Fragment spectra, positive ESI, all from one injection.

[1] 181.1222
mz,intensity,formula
57.071,19,C4H9+
83.050,42,C5H7O+ (loss of C6H10O)
95.050,14,C6H7O+ (loss of C5H10O)
97.065,22,C6H9O+ (loss of C5H8O)
107.086,9,C8H11+ (loss of C3H6O2)
121.101,12,C9H13+ (loss of C2H4O2)
125.060,62,C7H9O2+ (loss of C4H8)
145.101,11,C11H13+ (loss of 2 H2O)
163.112,100,C11H15O+ (loss of H2O)
181.122,30,C11H17O2+ precursor
Annotation: Composition C11H17O2+; not identified further. Collision energy 27.5.

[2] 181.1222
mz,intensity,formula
57.071,18,C4H9+
83.050,41,C5H7O+ (loss of C6H10O)
95.050,14,C6H7O+ (loss of C5H10O)
97.065,22,C6H9O+ (loss of C5H8O)
107.086,9,C8H11+ (loss of C3H6O2)
121.101,12,C9H13+ (loss of C2H4O2)
125.060,62,C7H9O2+ (loss of C4H8)
145.101,11,C11H13+ (loss of 2 H2O)
163.112,100,C11H15O+ (loss of H2O)
181.122,27,C11H17O2+ precursor
Annotation: Composition C11H17O2+; not identified further. Collision energy 27.5.

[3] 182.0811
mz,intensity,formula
81.034,3,
91.055,4,
93.070,3,C7H9+ (loss of C2H3NO3)
95.050,3,C6H7O+ (loss of C3H5NO2)
108.081,3,C7H10N+ (loss of C2H2O3)
136.076,100,C8H10NO+ (loss of CH2O2)
140.070,3,C7H10NO2+ (loss of C2H2O)
152.071,3,C8H10NO2+ (loss of CH2O)
164.043,3,
164.070,51,C9H10NO2+ (loss of H2O)
Annotation: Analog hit: 3,4-dihydroxyphenylglycol | OCC(O)c1ccc(O)c(O)c1 | [M+H-H2O]+ | delta +29.0265 | +CH3N. That gives C9H12NO3+. Treat the relationship as a lead only. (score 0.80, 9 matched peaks). Collision energy 27.5.

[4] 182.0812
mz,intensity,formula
81.034,2,
91.055,4,
93.070,3,C7H9+ (loss of C2H3NO3)
95.050,3,C6H7O+ (loss of C3H5NO2)
108.081,3,C7H10N+ (loss of C2H2O3)
136.076,100,C8H10NO+ (loss of CH2O2)
137.079,2,
140.071,3,C7H10NO2+ (loss of C2H2O)
164.043,3,
164.071,49,C9H10NO2+ (loss of H2O)
Annotation: Level 3: related to the [M+H-H2O]+ ion of 3,4-dihydroxyphenylglycol, OCC(O)c1ccc(O)c(O)c1, with +CH3N (+29.0265 Da). Ion formula C9H12NO3+. The formula is firmer than the structure. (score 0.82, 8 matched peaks). Collision energy 27.5.

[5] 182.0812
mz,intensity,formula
81.034,10,C5H5O+
121.052,10,C7H7NO+•
122.060,12,C7H8NO+ (loss of C2H4O2)
133.028,12,C8H5O2+ (loss of CH7NO)
138.055,11,C7H8NO2+ (loss of C2H4O)
150.055,47,C8H8NO2+ (loss of CH4O)
152.034,30,C7H6NO3+ (loss of C2H6)
152.070,15,C8H10NO2+ (loss of CH2O)
167.058,56,C8H9NO3+•
182.081,100,C9H12NO3+ precursor
Annotation: Ion C9H12NO3+, likely [M+H]+ of C9H11NO3; structure open. Collision energy 27.5.

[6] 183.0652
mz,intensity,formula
95.050,15,C6H7O+ (loss of C3H4O3)
98.985,6,
122.036,9,C7H6O2+•
123.044,19,C7H7O2+ (loss of C2H4O2)
151.039,18,C8H7O3+ (loss of CH4O)
153.018,7,C7H5O4+ (loss of C2H6)
153.055,13,C8H9O3+ (loss of CH2O)
155.070,25,C8H11O3+ (loss of CO)
168.042,7,C8H8O4+•
183.065,100,C9H11O4+ precursor
Annotation: Composition C9H11O4+; not identified further. Collision energy 27.5.

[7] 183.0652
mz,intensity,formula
95.050,12,C6H7O+ (loss of C3H4O3)
122.036,10,C7H6O2+•
123.044,19,C7H7O2+ (loss of C2H4O2)
140.047,4,C7H8O3+•
151.039,19,C8H7O3+ (loss of CH4O)
153.019,7,C7H5O4+ (loss of C2H6)
153.055,13,C8H9O3+ (loss of CH2O)
155.070,18,C8H11O3+ (loss of CO)
168.042,7,C8H8O4+•
183.065,100,C9H11O4+ precursor
Annotation: Composition C9H11O4+; not identified further. Collision energy 27.5.

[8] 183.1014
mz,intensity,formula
55.055,83,C4H7+
83.050,100,C5H7O+
98.985,28,
101.950,8,
119.019,9,
127.015,5,
142.035,9,
160.045,17,
169.101,7,
178.055,8,
Annotation: Composition C10H15O3+; not identified further. Collision energy 27.5.

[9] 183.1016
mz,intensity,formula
53.039,3,
55.055,78,C4H7+
83.050,100,C5H7O+
95.086,2,
98.985,15,
99.045,2,
118.983,1,
119.019,2,
127.015,2,
160.046,4,
Annotation: Composition C10H15O3+; not identified further. Collision energy 27.5.

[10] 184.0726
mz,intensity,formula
56.050,2,C3H6N+
60.082,19,C3H10N+ protonated trimethylamine
71.074,10,
86.097,100,C5H12N+ (loss of H3PO4)
98.985,19,H4O4P+ (loss of C5H11N)
101.950,5,
104.107,5,C5H14NO+ choline
119.961,2,
125.000,83,C2H6O4P+ (loss of C3H9N)
184.073,97,C5H15NO4P+ precursor
Annotation: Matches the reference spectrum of Phosphocholine. Formula C5H15NO4P, ion [M]+, structure C[N+](C)(C)CCOP(=O)(O)O. Class: Organonitrogen compounds. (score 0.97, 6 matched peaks). Collision energy 27.5.

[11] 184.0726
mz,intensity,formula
60.082,18,C3H10N+ protonated trimethylamine
71.074,12,
86.097,100,C5H12N+ (loss of H3PO4)
98.985,17,H4O4P+ (loss of C5H11N)
101.950,15,
119.961,9,
125.000,81,C2H6O4P+ (loss of C3H9N)
137.971,5,
143.086,5,
184.073,96,C5H15NO4P+ precursor
Annotation: C5H15NO4P, seen as [M]+. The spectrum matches Phosphocholine, C[N+](C)(C)CCOP(=O)(O)O (MSI level 2). Compound class: Organic nitrogen compounds / Organonitrogen compounds. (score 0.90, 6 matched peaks). Collision energy 27.5.

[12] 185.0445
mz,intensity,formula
81.034,84,C5H5O+
85.065,40,
98.037,32,
109.029,60,C6H5O2+ (loss of C2H4O3)
111.044,82,C6H7O2+ (loss of C2H2O3)
126.031,100,C6H6O3+•
139.039,79,C7H7O3+ (loss of CH2O2)
141.055,44,C7H9O3+ (loss of CO2)
157.050,22,
185.044,30,C8H9O5+ precursor
Annotation: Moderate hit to 4-O-methylgallic acid, COc1c(O)cc(C(=O)O)cc1O; C8H8O5 as [M+H]+. The formula is firmer than the structure. (Benzene and substituted derivatives). Collision energy 27.5.

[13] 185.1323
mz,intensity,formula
105.070,13,C8H9+ (loss of C6H8)
128.062,23,C10H8+•
129.070,27,C10H9+ (loss of C4H8)
142.078,28,C11H10+•
143.085,80,C11H11+ (loss of C3H6)
155.085,13,C12H11+ (loss of C2H6)
156.093,19,C12H12+•
157.101,51,C12H13+ (loss of C2H4)
170.109,20,C13H14+•
185.132,100,C14H17+ precursor
Annotation: Composition C14H17+; not identified further. Collision energy 27.5.
Possible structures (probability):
  Chamazulene, CCc1ccc(C)c2ccc(C)c-2c1 as [M+H]+: 0.30
  CC1=CC2=C(C)C3(CC3)C(C)C(O)C2=C1 as [M+H-H2O]+: 0.04
  not listed: 0.66

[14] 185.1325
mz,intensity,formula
105.070,14,C8H9+ (loss of C6H8)
128.062,23,C10H8+•
129.070,24,C10H9+ (loss of C4H8)
142.078,28,C11H10+•
143.086,77,C11H11+ (loss of C3H6)
155.085,13,C12H11+ (loss of C2H6)
156.093,20,C12H12+•
157.101,48,C12H13+ (loss of C2H4)
170.109,18,C13H14+•
185.132,100,C14H17+ precursor
Annotation: Composition C14H17+; not identified further. Collision energy 27.5.
Possible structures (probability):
  Chamazulene, CCc1ccc(C)c2ccc(C)c-2c1 as [M+H]+: 0.30
  CC1=CC2=C(C)C3(CC3)C(C)C(O)C2=C1 as [M+H-H2O]+: 0.04
  not listed: 0.66

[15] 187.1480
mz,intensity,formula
91.055,13,C7H7+ (loss of C7H12)
105.070,22,C8H9+ (loss of C6H10)
117.070,22,C9H9+ (loss of C5H10)
119.086,14,C9H11+ (loss of C5H8)
131.086,49,C10H11+ (loss of C4H8)
143.085,20,C11H11+ (loss of C3H8)
145.101,95,C11H13+ (loss of C3H6)
158.109,12,C12H14+•
159.117,52,C12H15+ (loss of C2H4)
187.148,100,C14H19+ precursor
Annotation: Composition C14H19+; not identified further. Collision energy 27.5.

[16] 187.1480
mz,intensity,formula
81.071,12,C6H9+
105.070,21,C8H9+ (loss of C6H10)
117.070,18,C9H9+ (loss of C5H10)
119.086,16,C9H11+ (loss of C5H8)
131.086,43,C10H11+ (loss of C4H8)
143.085,20,C11H11+ (loss of C3H8)
145.101,95,C11H13+ (loss of C3H6)
158.109,15,C12H14+•
159.117,50,C12H15+ (loss of C2H4)
187.148,100,C14H19+ precursor
Annotation: Composition C14H19+; not identified further. Collision energy 27.5.

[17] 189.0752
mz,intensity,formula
55.055,9,C4H7+
83.050,44,C5H7O+
85.029,100,C4H5O2+
105.070,6,
111.044,20,C6H7O2+ (loss of C2H6O3)
119.086,7,
129.055,6,C6H9O3+ (loss of C2H4O2)
133.101,5,
161.097,4,
171.065,14,C8H11O4+ (loss of H2O)
Annotation: Composition C8H13O5+; not identified further. Collision energy 27.5.

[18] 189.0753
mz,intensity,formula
71.050,100,C4H7O+
83.050,87,C5H7O+
85.029,69,C4H5O2+
95.086,32,
105.070,61,
111.044,66,C6H7O2+ (loss of C2H6O3)
119.086,50,
129.055,45,C6H9O3+ (loss of C2H4O2)
133.101,55,
147.117,46,
Annotation: Composition C8H13O5+; not identified further. Collision energy 27.5.

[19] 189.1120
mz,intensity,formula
55.055,33,C4H7+
57.034,48,C3H5O+
57.071,86,C4H9+
69.071,26,C5H9+
79.055,29,C6H7+
81.071,43,C6H9+
85.029,19,C4H5O2+
85.065,43,C5H9O+
127.075,100,C7H11O2+ (loss of C2H6O2)
153.091,27,C9H13O2+ (loss of 2 H2O)
Annotation: Composition C9H17O4+; not identified further. Collision energy 27.5.

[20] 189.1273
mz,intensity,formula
52.968,2,
91.055,7,C7H7+ (loss of C6H10O)
119.085,8,C9H11+ (loss of C4H6O)
128.062,3,
133.102,3,
146.072,4,
147.080,100,C10H11O+ (loss of C3H6)
149.024,3,
157.076,20,
189.127,75,C13H17O+ precursor
Annotation: Composition C13H17O+; not identified further. Collision energy 27.5.

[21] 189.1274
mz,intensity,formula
91.055,6,C7H7+ (loss of C6H10O)
107.049,4,C7H7O+ (loss of C6H10)
119.086,8,C9H11+ (loss of C4H6O)
128.062,5,
129.070,4,C10H9+ (loss of C3H8O)
145.065,3,
146.073,5,
147.080,100,C10H11O+ (loss of C3H6)
157.076,20,
189.127,60,C13H17O+ precursor
Annotation: Composition C13H17O+; not identified further. Collision energy 27.5.

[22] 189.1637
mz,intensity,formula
81.071,39,C6H9+
91.055,25,C7H7+ (loss of C7H14)
93.070,47,C7H9+ (loss of C7H12)
95.086,61,C7H11+ (loss of C7H10)
105.070,52,C8H9+ (loss of C6H12)
107.086,19,C8H11+ (loss of C6H10)
119.086,75,C9H11+ (loss of C5H10)
133.101,57,C10H13+ (loss of C4H8)
147.117,34,C11H15+ (loss of C3H6)
189.164,100,C14H21+ precursor
Annotation: Composition C14H21+; not identified further. Collision energy 27.5.

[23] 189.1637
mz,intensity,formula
69.071,11,C5H9+
91.055,11,C7H7+ (loss of C7H14)
95.086,28,C7H11+ (loss of C7H10)
105.070,37,C8H9+ (loss of C6H12)
107.086,14,C8H11+ (loss of C6H10)
119.086,58,C9H11+ (loss of C5H10)
133.101,43,C10H13+ (loss of C4H8)
145.101,11,C11H13+ (loss of C3H8)
147.117,42,C11H15+ (loss of C3H6)
189.164,100,C14H21+ precursor
Annotation: Composition C14H21+; not identified further. Collision energy 27.5.

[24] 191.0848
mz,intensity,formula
72.045,47,C3H6NO+
78.038,24,C2H8NS+
102.038,29,C4H8NS+ (loss of C3H7NO2)
103.022,100,C4H7OS+ (loss of C3H8N2O)
114.055,93,C5H8NO2+ (loss of C2H7NS)
120.048,74,C4H10NOS+ (loss of C3H5NO)
132.048,20,C5H10NOS+ (loss of C2H5NO)
149.074,50,C5H13N2OS+ (loss of C2H2O)
160.051,40,
191.084,33,C7H15N2O2S+ precursor
Annotation: Ion C7H15N2O2S+, likely [M+H]+ of C7H14N2O2S; structure open. Likely class: Carboxylic acids and derivatives. Collision energy 27.5.
Possible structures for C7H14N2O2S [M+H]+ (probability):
  S-[2-(3-aminopropanoylamino)ethyl] ethanethioate, CC(=O)SCCNC(=O)CCN: 0.38
  CC(=O)NCCC(=O)SCCN (in silico): 0.04
  not listed: 0.58

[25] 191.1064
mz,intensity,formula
91.055,27,C7H7+
93.070,23,C7H9+ (loss of C5H6O2)
105.070,67,C8H9+ (loss of C4H6O2)
117.070,30,C9H9+ (loss of C3H6O2)
130.078,19,C10H10+•
131.085,20,C10H11+ (loss of C2H4O2)
133.065,100,C9H9O+ (loss of C3H6O)
145.101,92,C11H13+ (loss of CH2O2)
173.096,20,C12H13O+ (loss of H2O)
191.106,71,C12H15O2+ precursor
Annotation: Composition C12H15O2+; not identified further. Collision energy 27.5.

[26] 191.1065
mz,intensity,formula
79.055,18,C6H7+
91.055,32,C7H7+
105.070,18,C8H9+ (loss of C4H6O2)
131.086,100,C10H11+ (loss of C2H4O2)
145.101,51,C11H13+ (loss of CH2O2)
149.096,21,C10H13O+ (loss of C2H2O)
160.051,68,
163.075,19,C10H11O2+ (loss of C2H4)
173.096,25,C12H13O+ (loss of H2O)
191.106,75,C12H15O2+ precursor
Annotation: Composition C12H15O2+; not identified further. Collision energy 27.5.

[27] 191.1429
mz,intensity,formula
95.086,27,C7H11+ (loss of C6H8O)
97.065,17,C6H9O+ (loss of C7H10)
105.070,31,C8H9+ (loss of C5H10O)
107.086,26,C8H11+ (loss of C5H8O)
121.101,24,C9H13+ (loss of C4H6O)
131.085,29,C10H11+ (loss of C3H8O)
133.101,100,C10H13+ (loss of C3H6O)
160.050,36,
173.132,46,C13H17+ (loss of H2O)
191.143,70,C13H19O+ precursor
Annotation: Composition C13H19O+; not identified further. Collision energy 27.5.
Possible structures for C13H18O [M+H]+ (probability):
  4-(2,6,6-trimethylcyclohex-2-en-1-ylidene)but-3-en-2-one, CC(=O)C=C=C1C(C)=CCCC1(C)C: 0.21
  4-(2,4,4-trimethylcyclohexa-1,5-dien-1-yl)but-3-en-2-one, CC(=O)C=CC1=C(C)CC(C)(C)C=C1: 0.04
  not listed: 0.75

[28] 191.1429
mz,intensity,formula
91.055,16,C7H7+
97.065,14,C6H9O+ (loss of C7H10)
105.070,37,C8H9+ (loss of C5H10O)
107.086,20,C8H11+ (loss of C5H8O)
121.101,15,C9H13+ (loss of C4H6O)
131.086,33,C10H11+ (loss of C3H8O)
133.101,100,C10H13+ (loss of C3H6O)
145.101,15,C11H13+ (loss of C2H6O)
173.132,39,C13H17+ (loss of H2O)
191.143,54,C13H19O+ precursor
Annotation: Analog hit: Dihydrojasmonic Acid | CCCCCC1C(=O)CCC1CC(=O)O | [M+H-2H2O]+ | delta +14.0157 | +CH2. That gives C13H19O+. Probably one more CH2 (methylated form or homolog); the site is not known. The formula is firmer than the structure. Collision energy 27.5.

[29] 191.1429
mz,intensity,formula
69.034,17,C4H5O+
79.055,15,C6H7+
81.071,16,C6H9+
105.070,19,C8H9+ (loss of C5H10O)
107.086,30,C8H11+ (loss of C5H8O)
121.101,21,C9H13+ (loss of C4H6O)
131.086,17,C10H11+ (loss of C3H8O)
133.101,100,C10H13+ (loss of C3H6O)
173.132,21,C13H17+ (loss of H2O)
191.143,39,C13H19O+ precursor
Annotation: Composition C13H19O+; not identified further. Collision energy 27.5.

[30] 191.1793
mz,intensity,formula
69.071,34,C5H9+
81.070,30,C6H9+
93.070,73,C7H9+ (loss of C7H14)
95.086,57,C7H11+ (loss of C7H12)
107.086,89,C8H11+ (loss of C6H12)
109.101,56,C8H13+ (loss of C6H10)
121.101,77,C9H13+ (loss of C5H10)
135.117,100,C10H15+ (loss of C4H8)
149.132,26,C11H17+ (loss of C3H6)
191.179,86,C14H23+ precursor
Annotation: Composition C14H23+; not identified further. Collision energy 27.5.
